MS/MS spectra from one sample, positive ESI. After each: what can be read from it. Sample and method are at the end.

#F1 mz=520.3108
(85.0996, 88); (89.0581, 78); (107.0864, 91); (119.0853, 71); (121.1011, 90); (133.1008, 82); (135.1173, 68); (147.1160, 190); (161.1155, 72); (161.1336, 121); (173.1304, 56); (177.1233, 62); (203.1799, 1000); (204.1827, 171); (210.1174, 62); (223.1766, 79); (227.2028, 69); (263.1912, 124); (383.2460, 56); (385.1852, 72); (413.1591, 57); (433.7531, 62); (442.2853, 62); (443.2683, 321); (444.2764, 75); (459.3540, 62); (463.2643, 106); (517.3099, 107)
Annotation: Ion formula C25H46NO10+; adduct and structure open. RT = 6.0 min.
Annotated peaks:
- 119.0853 C9H11+
- 121.1011 C9H13+
- 135.1173 C10H15+
- 147.1160 C11H15+
- 203.1799 C15H23+

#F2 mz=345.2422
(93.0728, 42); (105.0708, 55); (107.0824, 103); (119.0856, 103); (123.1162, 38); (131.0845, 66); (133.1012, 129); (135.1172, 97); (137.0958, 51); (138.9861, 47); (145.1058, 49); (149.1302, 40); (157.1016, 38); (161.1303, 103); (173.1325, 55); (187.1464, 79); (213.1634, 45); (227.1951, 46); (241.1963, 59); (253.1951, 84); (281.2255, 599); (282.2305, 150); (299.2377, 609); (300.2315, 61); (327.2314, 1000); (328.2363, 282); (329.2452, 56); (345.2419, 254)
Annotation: Ion formula C22H33O3+; adduct and structure open. RT = 6.1 min.
Annotated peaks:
- 119.0856 C9H11+
- 131.0845 C10H11+
- 135.1172 C10H15+
- 137.0958 C9H13O+
- 173.1325 C13H17+ (loss of C9H16O3)
- 213.1634 C16H21+ (loss of C6H12O3)
- 253.1951 C19H25+ (loss of C3H8O3)
- 281.2255 C21H29+ (loss of CH2O2 + H2O)
- 299.2377 C21H31O+ (loss of CH2O2)
- 327.2314 C22H31O2+ (loss of H2O)
- 345.2419 precursor

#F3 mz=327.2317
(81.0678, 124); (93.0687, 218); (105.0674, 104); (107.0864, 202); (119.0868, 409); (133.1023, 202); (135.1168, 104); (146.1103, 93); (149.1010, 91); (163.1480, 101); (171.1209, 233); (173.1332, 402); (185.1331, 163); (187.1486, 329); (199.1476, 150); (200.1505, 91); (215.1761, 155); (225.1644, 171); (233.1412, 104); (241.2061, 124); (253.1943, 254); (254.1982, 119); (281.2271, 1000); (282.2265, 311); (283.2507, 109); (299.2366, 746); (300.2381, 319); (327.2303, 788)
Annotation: Ion formula C22H31O2+; adduct and structure open. RT = 6.1 min.
Annotated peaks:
- 93.0687 C7H9+
- 135.1168 C10H15+ (loss of C12H16O2)
- 163.1480 C12H19+ (loss of C10H12O2)
- 173.1332 C13H17+ (loss of C9H14O2)
- 185.1331 C14H17+ (loss of C8H14O2)
- 187.1486 C14H19+ (loss of C8H12O2)
- 199.1476 C15H19+ (loss of C7H12O2)
- 225.1644 C17H21+ (loss of C5H10O2)
- 253.1943 C19H25+ (loss of C3H6O2)
- 281.2271 C21H29+ (loss of CH2O2)
- 299.2366 C21H31O+ (loss of CO)
- 327.2303 precursor

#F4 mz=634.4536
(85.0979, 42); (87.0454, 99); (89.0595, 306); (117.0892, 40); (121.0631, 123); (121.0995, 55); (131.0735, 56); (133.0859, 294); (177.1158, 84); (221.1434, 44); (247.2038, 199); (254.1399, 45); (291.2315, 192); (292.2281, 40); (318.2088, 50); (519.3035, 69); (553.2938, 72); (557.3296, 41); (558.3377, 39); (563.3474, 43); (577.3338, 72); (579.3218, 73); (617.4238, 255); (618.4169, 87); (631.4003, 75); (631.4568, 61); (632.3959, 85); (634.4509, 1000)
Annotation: Ion formula C33H64NO10+; adduct and structure open. RT = 6.4 min.
Annotated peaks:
- 89.0595 C4H9O2+
- 247.2038 C17H27O+
- 291.2315 C19H31O2+
- 292.2281 C18H30NO2+
- 617.4238 C33H61O10+ (loss of NH3)
- 618.4169 C32H60NO10+ (loss of CH4)
- 634.4509 precursor

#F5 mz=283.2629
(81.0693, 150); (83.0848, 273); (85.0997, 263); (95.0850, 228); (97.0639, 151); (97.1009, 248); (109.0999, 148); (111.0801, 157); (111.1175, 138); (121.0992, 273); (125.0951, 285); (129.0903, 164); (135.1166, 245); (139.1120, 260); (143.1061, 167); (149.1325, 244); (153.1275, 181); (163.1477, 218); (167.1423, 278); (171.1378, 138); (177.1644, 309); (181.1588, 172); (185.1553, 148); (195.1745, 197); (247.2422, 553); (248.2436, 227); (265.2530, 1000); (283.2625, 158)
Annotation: Ion formula C18H35O2+; adduct and structure open. RT = 6.5 min.
Annotated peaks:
- 81.0693 C6H9+
- 83.0848 C6H11+
- 95.0850 C7H11+ (loss of C11H24O2)
- 97.0639 C6H9O+ (loss of C12H26O)
- 97.1009 C7H13+ (loss of C11H22O2)
- 111.0801 C7H11O+ (loss of C11H24O)
- 111.1175 C8H15+ (loss of C10H20O2)
- 125.0951 C8H13O+ (loss of C10H22O)
- 129.0903 C7H13O2+ (loss of C11H22)
- 135.1166 C10H15+ (loss of C8H20O2)
- 139.1120 C9H15O+ (loss of C9H20O)
- 143.1061 C8H15O2+ (loss of C10H20)
- 149.1325 C11H17+ (loss of C7H18O2)
- 153.1275 C10H17O+ (loss of C8H18O)
- 167.1423 C11H19O+ (loss of C7H16O)
- 171.1378 C10H19O2+ (loss of C8H16)
- 181.1588 C12H21O+ (loss of C6H14O)
- 195.1745 C13H23O+ (loss of C5H12O)
- 247.2422 C18H31+ (loss of 2 H2O)
- 265.2530 C18H33O+ (loss of H2O)
- 283.2625 precursor

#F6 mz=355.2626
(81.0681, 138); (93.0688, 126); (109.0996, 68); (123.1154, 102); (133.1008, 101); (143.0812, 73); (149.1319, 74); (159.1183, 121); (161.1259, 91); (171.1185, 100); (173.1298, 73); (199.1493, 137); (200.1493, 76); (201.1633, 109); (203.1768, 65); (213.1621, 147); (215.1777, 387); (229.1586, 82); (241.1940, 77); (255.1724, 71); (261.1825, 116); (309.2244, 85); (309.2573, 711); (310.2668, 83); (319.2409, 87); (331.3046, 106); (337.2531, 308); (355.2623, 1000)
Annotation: Ion formula C24H35O2+; adduct and structure open. RT = 6.6 min.
Annotated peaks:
- 93.0688 C7H9+
- 149.1319 C11H17+
- 201.1633 C15H21+ (loss of C9H14O2)
- 213.1621 C16H21+ (loss of C8H14O2)
- 215.1777 C16H23+ (loss of C8H12O2)
- 229.1586 C16H21O+ (loss of C8H14O)
- 241.1940 C18H25+ (loss of C6H10O2)
- 255.1724 C18H23O+ (loss of C6H12O)
- 309.2573 C23H33+ (loss of CH2O2)
- 310.2668 C23H34+•
- 319.2409 C24H31+ (loss of 2 H2O)
- 337.2531 C24H33O+ (loss of H2O)
- 355.2623 precursor

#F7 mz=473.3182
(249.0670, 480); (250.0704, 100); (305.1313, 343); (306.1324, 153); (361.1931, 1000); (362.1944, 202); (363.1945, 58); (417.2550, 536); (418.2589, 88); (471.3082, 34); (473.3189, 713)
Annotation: Likely formula C29H45O3P ([M+H]+, ion C29H46O3P+). Class: Benzene and substituted derivatives. RT = 8.4 min.
Ranked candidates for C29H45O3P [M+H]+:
- 0.25 CC(C)(C)c1ccc(OP(C)(=O)Oc2ccc(C(C)(C)C)cc2C(C)(C)C)c(C(C)(C)C)c1
- 0.14 bis(2,4-ditert-butylphenyl) methyl phosphite, COP(Oc1ccc(C(C)(C)C)cc1C(C)(C)C)Oc1ccc(C(C)(C)C)cc1C(C)(C)C
- 0.11 Cc1cc(C(C)(C)C)c(OP(O)Oc2ccc(C(C)(C)C)cc2C(C)(C)C)c(C(C)(C)C)c1
- 0.50 not listed
Annotated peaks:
- 249.0670 C13H14O3P+
- 305.1313 C17H22O3P+ (loss of C12H24)
- 361.1931 C21H30O3P+ (loss of C8H16)
- 417.2550 C25H38O3P+ (loss of C4H8)
- 473.3189 precursor

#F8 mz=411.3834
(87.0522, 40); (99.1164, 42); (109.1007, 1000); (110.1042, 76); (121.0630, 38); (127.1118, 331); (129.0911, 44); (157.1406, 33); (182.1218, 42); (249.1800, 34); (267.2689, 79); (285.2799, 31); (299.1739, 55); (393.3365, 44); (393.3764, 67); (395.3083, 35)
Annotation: Ion formula C26H51O3+; adduct and structure open. Class: Fatty Acyls. RT = 8.4 min.
Annotated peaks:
- 99.1164 C7H15+
- 109.1007 C8H13+
- 127.1118 C8H15O+
- 129.0911 C7H13O2+
- 267.2689 C18H35O+ (loss of C8H16O2)

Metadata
Species: Homo sapiens
Mass spectrometer: maXis impact HD
Study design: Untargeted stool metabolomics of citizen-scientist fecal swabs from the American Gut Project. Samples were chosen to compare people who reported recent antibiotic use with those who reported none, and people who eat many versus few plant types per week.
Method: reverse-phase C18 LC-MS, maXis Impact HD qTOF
Material: stool (fecal swab)
Extract: 90% ethanol-water
Project: American Gut Phase 1 - Metabolomics
Tags: human, stool, fecal, metabolome
Repository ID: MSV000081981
